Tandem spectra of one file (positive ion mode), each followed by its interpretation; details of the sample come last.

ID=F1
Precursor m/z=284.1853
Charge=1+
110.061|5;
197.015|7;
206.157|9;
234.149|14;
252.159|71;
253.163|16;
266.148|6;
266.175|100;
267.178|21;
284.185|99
Ion formula C15H26NO4+; adduct and structure open. Estimated probability 1.00. Observed at 191 s.
Peaks: 284.185 = C15H26NO4+ precursor | 266.175 = C15H24NO3+ (loss of H2O) | 252.159 = C14H22NO3+ (loss of CH4O) | 234.149 = C14H20NO2+ (loss of CH6O2) | 110.061 = C6H8NO+

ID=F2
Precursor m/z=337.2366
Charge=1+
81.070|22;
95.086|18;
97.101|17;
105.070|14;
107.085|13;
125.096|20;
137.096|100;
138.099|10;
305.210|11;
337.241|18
Ion formula C20H33O4+; adduct and structure open. Estimated probability 1.00. Observed at 301 s.
Peaks: 337.241 = C20H33O4+ precursor | 305.210 = C19H29O3+ (loss of CH4O) | 137.096 = C9H13O+ | 125.096 = C8H13O+ | 107.085 = C8H11+ | 105.070 = C8H9+ | 97.101 = C7H13+ | 95.086 = C7H11+ | 81.070 = C6H9+

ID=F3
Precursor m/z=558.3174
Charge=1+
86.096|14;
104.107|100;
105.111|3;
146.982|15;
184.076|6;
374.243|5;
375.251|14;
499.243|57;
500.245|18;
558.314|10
C26H50NNaO8P+; most likely C26H50NO8P as [M+Na]+. No structure assigned. Likely class: Glycerophospholipids. Estimated probability 0.97. Observed at 258 s.
Peaks: 558.314 = C26H50NNaO8P+ precursor | 499.243 = C23H41NaO8P+ (loss of C3H9N) | 184.076 = C12H10NO+ | 146.982 = C2H5NaO4P+ | 104.107 = C5H14NO+ | 86.096 = C5H12N+

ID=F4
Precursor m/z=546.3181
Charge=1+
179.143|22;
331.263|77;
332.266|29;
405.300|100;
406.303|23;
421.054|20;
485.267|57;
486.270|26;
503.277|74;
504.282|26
C27H49NO8P+; most likely C27H48NO8P as [M+H]+. No structure assigned. Likely class: Glycerophospholipids. Estimated probability 0.97. Observed at 283 s.
Peaks: 503.277 = C25H44O8P+ (loss of C2H5N) | 485.267 = C25H42O7P+ (loss of C2H7NO) | 405.300 = C25H41O4+ | 331.263 = C22H35O2+ | 179.143 = C12H19O+

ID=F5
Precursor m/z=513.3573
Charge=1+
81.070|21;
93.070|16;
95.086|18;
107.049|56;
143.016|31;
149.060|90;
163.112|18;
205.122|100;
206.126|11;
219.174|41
Ion formula C32H49O5+; adduct and structure open. Estimated probability 0.98. Observed at 341 s.
Peaks: 219.174 = C15H23O+ | 205.122 = C13H17O2+ | 163.112 = C11H15O+ | 149.060 = C9H9O2+ | 107.049 = C7H7O+ | 95.086 = C7H11+ | 93.070 = C7H9+ | 81.070 = C6H9+

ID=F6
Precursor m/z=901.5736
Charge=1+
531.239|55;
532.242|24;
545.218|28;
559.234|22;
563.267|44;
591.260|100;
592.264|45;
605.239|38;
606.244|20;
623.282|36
Unknown. Observed at 357 s.

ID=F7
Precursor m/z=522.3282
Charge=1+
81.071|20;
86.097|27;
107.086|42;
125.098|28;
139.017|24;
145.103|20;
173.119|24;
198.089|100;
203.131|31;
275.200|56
Ion formula C25H48NO10+; adduct and structure open. Estimated probability 0.93. Observed at 225 s.
Peaks: 275.200 = C18H27O2+ | 203.131 = C13H17NO+• | 198.089 = C10H14O4+• | 173.119 = C12H15N+• | 107.086 = C8H11+ | 81.071 = C6H9+

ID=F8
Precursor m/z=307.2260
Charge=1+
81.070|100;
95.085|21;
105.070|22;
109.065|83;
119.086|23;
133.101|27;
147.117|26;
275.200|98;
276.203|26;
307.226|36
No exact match. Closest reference: 8-[3-oxo-2-[(E)-pent-2-enyl]cyclopenten-1-yl]octanoic acid, CCC=CCC1=C(CCCCCCCC(=O)O)CCC1=O ([M+H]+ 293.2111), shifted by +14.0157 (+CH2). Ion C19H31O3+, neutral C19H30O3. Most simply one more CH2 (methylated form or homolog), position undetermined. The link is tentative. Observed at 329 s.
Peaks: 307.226 = C19H31O3+ precursor | 275.200 = C18H27O2+ (loss of CH4O) | 147.117 = C11H15+ | 133.101 = C10H13+ | 119.086 = C9H11+ | 109.065 = C7H9O+ | 105.070 = C8H9+ | 95.085 = C7H11+ | 81.070 = C6H9+

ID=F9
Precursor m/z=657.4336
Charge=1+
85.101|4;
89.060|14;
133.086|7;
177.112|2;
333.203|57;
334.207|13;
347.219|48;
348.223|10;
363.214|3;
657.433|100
C37H62NaO8+; most likely C37H62O8 as [M+Na]+. No structure assigned. Estimated probability 0.94. Observed at 327 s.
Peaks: 657.433 = C37H62NaO8+ precursor | 333.203 = C18H30NaO4+ | 85.101 = C6H13+

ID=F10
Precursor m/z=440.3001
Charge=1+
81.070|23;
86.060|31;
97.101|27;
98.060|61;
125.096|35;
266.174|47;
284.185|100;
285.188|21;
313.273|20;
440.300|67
Best formula C24H41NO6 as [M+H]+; not identified further. Observed at 325 s.
Peaks: 440.300 = C24H42NO6+ precursor | 313.273 = C19H37O3+ | 284.185 = C15H26NO4+ | 266.174 = C15H24NO3+ | 125.096 = C8H13O+ | 98.060 = C5H8NO+ | 97.101 = C7H13+ | 86.060 = C4H8NO+ | 81.070 = C6H9+

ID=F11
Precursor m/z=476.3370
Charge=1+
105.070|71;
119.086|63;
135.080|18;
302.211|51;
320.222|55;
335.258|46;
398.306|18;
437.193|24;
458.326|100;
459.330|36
Ion formula C28H46NO5+; adduct and structure open. Estimated probability 0.95. Observed at 291 s.
Peaks: 458.326 = C28H44NO4+ (loss of H2O) | 398.306 = C26H40NO2+ (loss of C2H6O3) | 335.258 = C21H35O3+ | 320.222 = C19H30NO3+ | 302.211 = C19H28NO2+ | 135.080 = C9H11O+ | 119.086 = C9H11+ | 105.070 = C8H9+

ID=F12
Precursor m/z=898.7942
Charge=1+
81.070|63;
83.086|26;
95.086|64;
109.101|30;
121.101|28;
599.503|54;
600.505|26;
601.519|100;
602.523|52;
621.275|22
Ion formula probably C57H104NO6+. Observed at 383 s.
Peaks: 602.523 = C39H70O4+• | 601.519 = C39H69O4+ | 599.503 = C39H67O4+ | 121.101 = C9H13+ | 109.101 = C8H13+ | 95.086 = C7H11+ | 83.086 = C6H11+ | 81.070 = C6H9+

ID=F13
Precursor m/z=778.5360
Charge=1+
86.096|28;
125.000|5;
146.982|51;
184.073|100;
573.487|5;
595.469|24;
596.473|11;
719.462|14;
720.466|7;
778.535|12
Ion formula C42H78NNaO8P+; adduct and structure open. Likely class: Glycerophospholipids. Estimated probability 0.97. Observed at 333 s.
Peaks: 778.535 = C42H78NNaO8P+ precursor | 719.462 = C39H69NaO8P+ (loss of C3H9N) | 146.982 = C2H5NaO4P+ | 86.096 = C5H12N+

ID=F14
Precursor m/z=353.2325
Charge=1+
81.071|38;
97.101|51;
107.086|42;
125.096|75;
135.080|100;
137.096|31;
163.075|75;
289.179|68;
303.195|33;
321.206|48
C20H33O5+; most likely C20H32O5 as [M+H]+. No structure assigned. Likely class: Fatty Acyls. Estimated probability 0.90. Observed at 318 s.
Peaks: 321.206 = C19H29O4+ (loss of CH4O) | 303.195 = C19H27O3+ (loss of CH6O2) | 289.179 = C18H25O3+ (loss of C2H8O2) | 163.075 = C10H11O2+ | 137.096 = C9H13O+ | 135.080 = C9H11O+ | 125.096 = C8H13O+ | 107.086 = C8H11+ | 97.101 = C7H13+ | 81.071 = C6H9+

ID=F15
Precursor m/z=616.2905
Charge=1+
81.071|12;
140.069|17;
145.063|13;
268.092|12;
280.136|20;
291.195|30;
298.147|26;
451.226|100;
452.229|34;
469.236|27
No annotation. Observed at 203 s.

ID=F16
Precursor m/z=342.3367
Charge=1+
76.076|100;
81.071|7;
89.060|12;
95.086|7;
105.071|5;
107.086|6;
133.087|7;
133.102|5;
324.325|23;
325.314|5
C21H44NO2+; most likely C21H43NO2 as [M+H]+. No structure assigned. Likely class: Fatty Acyls. Estimated probability 0.98. Observed at 349 s.
Ranked candidates for C21H43NO2 [M+H]+: N-(2-hydroxypropyl)octadecanamide, CCCCCCCCCCCCCCCCCC(=O)NCC(C)O, p=10% | not listed, p=90%
Peaks: 324.325 = C21H42NO+ (loss of H2O) | 133.102 = C10H13+ | 107.086 = C8H11+ | 105.071 = C8H9+ | 95.086 = C7H11+ | 81.071 = C6H9+ | 76.076 = C3H10NO+

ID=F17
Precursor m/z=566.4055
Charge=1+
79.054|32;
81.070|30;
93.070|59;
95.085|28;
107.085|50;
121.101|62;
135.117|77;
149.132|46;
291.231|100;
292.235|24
C32H56NO7+; most likely C32H52O7 as [M+NH4]+. No structure assigned. Likely class: Fatty Acyls. Estimated probability 0.96. Observed at 344 s.
Peaks: 291.231 = C19H31O2+ | 149.132 = C11H17+ | 135.117 = C10H15+ | 121.101 = C9H13+ | 107.085 = C8H11+ | 95.085 = C7H11+ | 93.070 = C7H9+ | 81.070 = C6H9+ | 79.054 = C6H7+

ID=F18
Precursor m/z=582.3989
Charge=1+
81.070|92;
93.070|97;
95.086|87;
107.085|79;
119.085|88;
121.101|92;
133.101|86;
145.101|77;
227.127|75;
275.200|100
Ion formula probably C32H56NO8+. Estimated probability 0.83. Observed at 337 s.
Peaks: 275.200 = C18H27O2+ | 227.127 = C12H19O4+ | 145.101 = C11H13+ | 133.101 = C10H13+ | 121.101 = C9H13+ | 119.085 = C9H11+ | 107.085 = C8H11+ | 95.086 = C7H11+ | 93.070 = C7H9+ | 81.070 = C6H9+

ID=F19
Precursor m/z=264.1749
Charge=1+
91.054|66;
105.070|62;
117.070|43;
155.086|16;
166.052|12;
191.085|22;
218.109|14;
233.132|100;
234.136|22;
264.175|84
Ion formula C19H22N+; adduct and structure open. Likely class: Dibenzocycloheptenes. Estimated probability 1.00. Observed at 223 s.
Peaks: 264.175 = C19H22N+ precursor | 233.132 = C18H17+ (loss of CH5N) | 218.109 = C17H14+• | 191.085 = C15H11+ (loss of C4H11N) | 155.086 = C12H11+ | 117.070 = C9H9+ | 105.070 = C8H9+ | 91.054 = C7H7+

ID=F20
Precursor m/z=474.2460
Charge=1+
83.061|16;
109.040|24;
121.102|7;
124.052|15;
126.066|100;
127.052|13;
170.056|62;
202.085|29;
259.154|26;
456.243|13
Unknown. Observed at 194 s.

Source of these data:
Species: Zea mays with Bacillus subtilis
Acquired on: Q-Exactive
Preparation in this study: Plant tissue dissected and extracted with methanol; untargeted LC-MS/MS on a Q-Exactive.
Treatment: Bacillus subtilis inoculation
Extract: methanol
Material: corn plant tissue
Data set: Corn-Bacillus Interaction V
